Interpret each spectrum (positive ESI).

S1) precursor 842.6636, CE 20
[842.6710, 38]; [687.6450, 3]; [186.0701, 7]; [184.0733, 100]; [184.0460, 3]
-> [M+H]+ of PC 40:2, C48H92NO8P (rule-based lipid annotation). Retention 344 s.
Assigned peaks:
- 184.0733 C5H15NO4P+
- 842.6710 C48H93NO8P+ (precursor)

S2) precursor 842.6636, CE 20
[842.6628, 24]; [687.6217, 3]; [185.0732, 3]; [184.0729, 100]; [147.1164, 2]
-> [M+H]+ of PC 40:2, C48H92NO8P (rule-based lipid annotation). Retention 344 s.
Assigned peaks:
- 184.0729 C5H15NO4P+
- 842.6628 C48H93NO8P+ (precursor)

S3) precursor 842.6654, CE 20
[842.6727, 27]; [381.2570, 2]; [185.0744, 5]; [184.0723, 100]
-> [M+H]+ of PC 40:2, C48H92NO8P (rule-based lipid annotation). Retention 345 s.
Assigned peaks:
- 184.0723 C5H15NO4P+
- 842.6727 C48H93NO8P+ (precursor)

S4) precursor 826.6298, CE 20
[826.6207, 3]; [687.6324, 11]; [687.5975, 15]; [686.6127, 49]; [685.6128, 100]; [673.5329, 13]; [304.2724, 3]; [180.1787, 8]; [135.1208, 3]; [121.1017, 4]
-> Lipid: PE 42:3 (C47H88NO8P, [M+H]+). Retention 345 s.
Assigned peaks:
- 685.6128 C45H81O4+
- 687.5975 C44H79O5+
- 687.6324 C45H83O4+

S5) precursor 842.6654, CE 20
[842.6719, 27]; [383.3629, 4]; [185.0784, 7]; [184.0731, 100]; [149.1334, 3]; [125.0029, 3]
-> Level 3: PC 40:2 | C48H92NO8P | [M+H]+. Retention 345 s.
Assigned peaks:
- 184.0731 C5H15NO4P+
- 842.6719 C48H93NO8P+ (precursor)

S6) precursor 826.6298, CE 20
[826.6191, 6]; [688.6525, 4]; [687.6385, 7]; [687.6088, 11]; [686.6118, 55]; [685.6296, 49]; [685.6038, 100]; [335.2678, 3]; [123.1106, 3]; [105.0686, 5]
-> Ion C47H89NO8P+, likely [M+H]+ of C47H88NO8P; structure open. Class: Glycerophospholipids. Retention 345 s.
Assigned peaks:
- 105.0686 C8H9+
- 686.6118 C44H80NO4+

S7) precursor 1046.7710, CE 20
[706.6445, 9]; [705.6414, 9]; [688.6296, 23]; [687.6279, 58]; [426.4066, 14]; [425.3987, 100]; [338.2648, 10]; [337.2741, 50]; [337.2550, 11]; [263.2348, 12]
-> DGDG 18:2_24:0, C57H104O15, [M+NH4]+; digalactosyldiacylglycerol by its class-specific fragments. Retention 346 s.
Assigned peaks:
- 337.2550 C24H33O+
- 337.2741 C21H37O3+
- 425.3987 C27H53O3+
- 687.6279 C45H83O4+
- 705.6414 C45H85O5+

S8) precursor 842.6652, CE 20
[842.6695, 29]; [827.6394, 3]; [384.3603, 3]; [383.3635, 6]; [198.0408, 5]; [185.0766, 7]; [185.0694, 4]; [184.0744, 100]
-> Fragments are those of a phosphatidylcholine. Mass fits PC 40:2, C48H92NO8P, as [M+H]+. Retention 346 s.
Assigned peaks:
- 198.0408 C8H8NO5+
- 842.6695 C48H93NO8P+ (precursor)

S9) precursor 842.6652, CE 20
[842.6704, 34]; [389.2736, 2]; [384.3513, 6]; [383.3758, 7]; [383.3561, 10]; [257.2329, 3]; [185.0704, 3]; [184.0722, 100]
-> phosphatidylcholine; PC 40:2; C48H92NO8P; [M+H]+. Retention 346 s.
Assigned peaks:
- 184.0722 C5H15NO4P+
- 842.6704 C48H93NO8P+ (precursor)

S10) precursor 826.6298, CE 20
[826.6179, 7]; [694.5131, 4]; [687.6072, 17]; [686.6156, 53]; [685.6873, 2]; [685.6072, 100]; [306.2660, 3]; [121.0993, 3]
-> Lipid: PE 42:3 (C47H88NO8P, [M+H]+). Retention 346 s.
Assigned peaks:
- 686.6156 C41H85NO4P+
- 687.6072 C41H84O5P+

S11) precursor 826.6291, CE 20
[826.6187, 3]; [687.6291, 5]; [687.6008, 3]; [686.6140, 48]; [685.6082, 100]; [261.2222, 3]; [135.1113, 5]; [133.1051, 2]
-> Level 3: PE 42:3 | C47H88NO8P | [M+H]+. Retention 347 s.
Assigned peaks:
- 687.6291 C45H83O4+

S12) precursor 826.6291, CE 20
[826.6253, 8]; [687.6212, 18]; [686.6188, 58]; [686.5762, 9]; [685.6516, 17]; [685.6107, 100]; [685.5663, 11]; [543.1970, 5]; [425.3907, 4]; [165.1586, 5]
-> Level 3: PE 42:3 | C47H88NO8P | [M+H]+. Retention 348 s.
Assigned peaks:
- 685.6107 C45H81O4+
- 685.6516 C46H85O3+
- 686.6188 C41H85NO4P+
- 826.6253 C47H89NO8P+ (precursor)

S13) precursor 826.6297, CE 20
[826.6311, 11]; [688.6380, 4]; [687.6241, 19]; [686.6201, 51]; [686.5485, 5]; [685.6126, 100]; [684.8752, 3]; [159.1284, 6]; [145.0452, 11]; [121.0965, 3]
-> Lipid: PE 42:3 (C47H88NO8P, [M+H]+). Retention 348 s.
Assigned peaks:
- 685.6126 C45H81O4+
- 686.5485 C39H77NO6P+
- 686.6201 C41H85NO4P+
- 826.6311 C47H89NO8P+ (precursor)

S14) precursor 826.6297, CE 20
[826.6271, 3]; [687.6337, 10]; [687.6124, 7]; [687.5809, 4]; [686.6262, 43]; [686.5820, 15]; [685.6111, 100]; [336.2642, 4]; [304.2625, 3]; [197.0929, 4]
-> phosphatidylethanolamine; PE 42:3; C47H88NO8P; [M+H]+. Retention 349 s.
Assigned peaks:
- 685.6111 C45H81O4+
- 686.5820 C40H81NO5P+
- 687.6337 C45H83O4+
- 826.6271 C47H89NO8P+ (precursor)

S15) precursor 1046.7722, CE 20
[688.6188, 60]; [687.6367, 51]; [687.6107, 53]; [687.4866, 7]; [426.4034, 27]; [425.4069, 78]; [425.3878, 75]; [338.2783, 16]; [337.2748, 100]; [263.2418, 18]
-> Not annotated. Retention 351 s.

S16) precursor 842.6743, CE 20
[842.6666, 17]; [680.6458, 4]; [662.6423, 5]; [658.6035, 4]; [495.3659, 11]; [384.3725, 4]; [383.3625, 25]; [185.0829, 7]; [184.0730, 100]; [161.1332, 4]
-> Unassigned. Retention 352 s.

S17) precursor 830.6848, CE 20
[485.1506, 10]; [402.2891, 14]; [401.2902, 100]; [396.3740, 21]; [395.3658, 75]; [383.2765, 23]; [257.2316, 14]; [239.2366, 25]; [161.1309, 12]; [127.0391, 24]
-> [M+NH4]+ of C51H88O7; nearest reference CCCCCCCCCCCCCCCC(=O)OCC1OC(OC2CCC3(C)C(=CCC4C3CCC3(C)C(C(C)C=CC(CC)C(C)C)CCC43)C2)C(O)C(O)C1O, or a close isomer. Chain, branch and double-bond positions are not determined. (Steroids and steroid derivatives). Retention 353 s.
Assigned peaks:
- 127.0391 C6H7O3+
- 239.2366 C16H31O+
- 395.3658 C29H47+
- 401.2902 C22H41O6+

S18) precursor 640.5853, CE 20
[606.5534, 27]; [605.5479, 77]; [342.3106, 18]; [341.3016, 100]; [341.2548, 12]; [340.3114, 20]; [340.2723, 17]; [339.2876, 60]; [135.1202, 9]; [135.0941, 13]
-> Lipid: DG 18:0_18:1 (C39H74O5, [M+NH4]+). Chain lengths come from the fragments; sn-positions and double-bond positions are open. Retention 353 s.
Assigned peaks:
- 339.2876 C21H39O3+
- 605.5479 C39H73O4+

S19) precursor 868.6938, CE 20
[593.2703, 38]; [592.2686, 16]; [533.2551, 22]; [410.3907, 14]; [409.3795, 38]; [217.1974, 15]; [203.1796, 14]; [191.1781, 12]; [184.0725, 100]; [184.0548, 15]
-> Not annotated. Retention 355 s.

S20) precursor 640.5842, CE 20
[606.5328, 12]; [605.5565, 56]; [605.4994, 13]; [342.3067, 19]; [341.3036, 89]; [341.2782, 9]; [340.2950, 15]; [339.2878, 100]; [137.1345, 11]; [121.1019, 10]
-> [M+NH4]+ of DG 18:0_18:1, C39H74O5 (rule-based lipid annotation). Retention 355 s.
Assigned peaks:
- 121.1019 C9H13+
- 339.2878 C21H39O3+
- 341.3036 C21H41O3+

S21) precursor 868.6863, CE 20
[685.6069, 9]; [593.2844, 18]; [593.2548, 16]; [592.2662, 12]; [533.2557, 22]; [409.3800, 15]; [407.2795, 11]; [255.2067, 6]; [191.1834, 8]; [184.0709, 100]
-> Not annotated. Retention 356 s.

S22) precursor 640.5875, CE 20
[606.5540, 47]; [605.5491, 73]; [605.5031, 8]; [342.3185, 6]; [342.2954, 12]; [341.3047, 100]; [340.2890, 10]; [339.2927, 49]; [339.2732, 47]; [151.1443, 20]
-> The ion is C39H78NO5+. Class: Glycerolipids. Retention 356 s.
Assigned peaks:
- 341.3047 C21H41O3+
- 605.5491 C39H73O4+

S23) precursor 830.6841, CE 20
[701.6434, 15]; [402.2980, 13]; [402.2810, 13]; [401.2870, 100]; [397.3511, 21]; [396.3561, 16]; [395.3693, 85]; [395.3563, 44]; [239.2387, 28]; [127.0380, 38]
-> The ion is C51H92NO7+. Class: Steroids and steroid derivatives. Retention 357 s.
Assigned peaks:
- 127.0380 C6H7O3+
- 239.2387 C16H31O+
- 395.3693 C29H47+
- 402.2810 C28H36NO+
- 701.6434 C46H85O4+

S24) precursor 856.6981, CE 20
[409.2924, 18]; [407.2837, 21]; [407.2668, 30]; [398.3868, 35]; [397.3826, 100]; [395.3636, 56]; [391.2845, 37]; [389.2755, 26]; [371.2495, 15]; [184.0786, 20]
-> The ion is C53H94NO7+. Class: Steroids and steroid derivatives. Retention 359 s.
Assigned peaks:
- 391.2845 C24H39O4+
- 397.3826 C29H49+
- 409.2924 C24H41O5+

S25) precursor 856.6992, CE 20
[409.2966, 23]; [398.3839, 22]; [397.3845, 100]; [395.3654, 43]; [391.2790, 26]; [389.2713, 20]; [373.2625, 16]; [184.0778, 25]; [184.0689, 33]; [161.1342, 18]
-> The ion is C53H94NO7+. Class: Steroids and steroid derivatives. Retention 360 s.
Assigned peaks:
- 395.3654 C29H47+
- 397.3845 C29H49+
- 409.2966 C24H41O5+

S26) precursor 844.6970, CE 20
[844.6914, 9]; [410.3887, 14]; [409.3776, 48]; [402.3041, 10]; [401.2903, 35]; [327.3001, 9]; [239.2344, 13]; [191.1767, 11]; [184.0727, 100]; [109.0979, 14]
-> Unassigned. Retention 360 s.

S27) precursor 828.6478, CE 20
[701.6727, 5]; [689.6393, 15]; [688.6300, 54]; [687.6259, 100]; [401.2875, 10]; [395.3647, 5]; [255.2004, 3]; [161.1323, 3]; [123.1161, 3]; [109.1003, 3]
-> phosphatidylethanolamine; PE 42:2; C47H90NO8P; [M+H]+. Only the total of carbons and double bonds is known. Retention 360 s.
Assigned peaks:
- 395.3647 C29H47+
- 687.6259 C45H83O4+

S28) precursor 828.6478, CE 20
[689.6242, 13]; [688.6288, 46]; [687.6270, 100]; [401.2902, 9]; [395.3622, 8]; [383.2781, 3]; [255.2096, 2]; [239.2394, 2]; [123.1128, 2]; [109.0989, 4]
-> Lipid: PE 42:2 (C47H90NO8P, [M+H]+). Retention 361 s.
Assigned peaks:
- 687.6270 C45H83O4+

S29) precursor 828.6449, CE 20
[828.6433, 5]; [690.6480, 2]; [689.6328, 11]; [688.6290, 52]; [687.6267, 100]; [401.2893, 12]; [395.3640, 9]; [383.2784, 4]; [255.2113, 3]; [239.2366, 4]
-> Lipid: PE 42:2 (C47H90NO8P, [M+H]+). Retention 362 s.
Assigned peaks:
- 239.2366 C16H31O+
- 687.6267 C45H83O4+
- 828.6433 C47H91NO8P+ (precursor)

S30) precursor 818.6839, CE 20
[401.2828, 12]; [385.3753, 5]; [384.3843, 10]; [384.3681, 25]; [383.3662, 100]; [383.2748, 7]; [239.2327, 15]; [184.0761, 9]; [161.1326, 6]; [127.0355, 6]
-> C50H88O7, [M+NH4]+: Glucopyranoside, (3beta,24R)-ergost-5-en-3-yl, 6-hexadecanoate or an isomer (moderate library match). CCCCCCCCCCCCCCCC(=O)OCC1OC(OC2CCC3(C)C(=CCC4C3CCC3(C)C(C(C)CCC(C)C(C)C)CCC43)C2)C(O)C(O)C1O Chain isomers are possible. (Lipids and lipid-like molecules > Steroids and steroid derivatives). Retention 363 s.
Assigned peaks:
- 161.1326 C12H17+
- 184.0761 C12H10NO+
- 383.2748 C29H35+
- 383.3662 C28H47+

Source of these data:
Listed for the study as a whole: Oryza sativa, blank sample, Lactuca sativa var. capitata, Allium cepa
Acquired on: Waters Xevo G2 Q-Tof
Sample: tissue: leaf, stem; organism: Basella alba; growth med: soil (promix and vermiculite)
Project: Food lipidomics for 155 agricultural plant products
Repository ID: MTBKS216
